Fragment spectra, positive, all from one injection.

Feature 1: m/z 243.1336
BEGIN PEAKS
"243.134","21" = C11H19N2O4+ (precursor)
"226.108","27"
"225.123","13"
"197.128","44" = C10H17N2O2+ (CH2O2 lost)
"147.076","166" = C5H11N2O3+ (C6H8O lost)
"132.102","13"
"131.053","18"
"130.050","999" = C5H8NO3+
"129.066","189" = C5H9N2O2+
"114.091","145" = C6H12NO+
"102.091","22"
"102.055","11"
"101.071","52" = C4H9N2O+
"97.065","48" = C6H9O+
"86.096","41" = C5H12N+
"84.044","240" = C4H6NO+
"83.060","68" = C4H7N2+
"69.070","100" = C5H9+
END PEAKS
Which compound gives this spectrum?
Ion formula C11H19N2O4+; adduct and structure open. Retention time: 1.9 min.

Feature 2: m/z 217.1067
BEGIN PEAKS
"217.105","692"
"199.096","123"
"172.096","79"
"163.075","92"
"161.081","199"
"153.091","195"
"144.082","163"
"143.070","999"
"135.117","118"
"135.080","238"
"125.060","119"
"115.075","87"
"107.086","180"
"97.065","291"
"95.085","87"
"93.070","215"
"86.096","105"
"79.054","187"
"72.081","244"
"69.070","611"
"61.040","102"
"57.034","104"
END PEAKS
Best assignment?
Unknown. Retention time: 1.9 min.

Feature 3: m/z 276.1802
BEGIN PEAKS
"276.180","699" = C13H26NO5+ (precursor)
"259.109","42"
"241.107","18"
"223.098","19"
"217.107","71" = C10H17O5+ (C3H9N lost)
"188.070","134"
"181.086","21"
"172.097","123" = C8H14NO3+
"161.044","34"
"159.080","40" = C11H11O+
"146.060","25"
"144.102","47" = C7H14NO2+
"130.086","107" = C6H12NO2+
"126.091","61" = C7H12NO+
"112.075","23"
"100.112","59" = C6H14N+
"85.028","999" = C4H5O2+
"84.081","130" = C5H10N+
"70.065","214" = C4H8N+
"61.040","109"
"60.081","174" = C3H10N+
"57.070","63" = C4H9+
END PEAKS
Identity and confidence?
CAR 6:0;O, C13H25NO5, [M+H]+; acylcarnitine by its class-specific fragments. Retention time: 1.8 min.

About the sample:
Species: Homo sapiens
Instrument: Q Exactive
Material: urine
Method: C18 RP-UHPLC, positive mode, Q Exactive
Project: IIN - Seed Urine Data
Keywords: Urine, Diabetes, Human
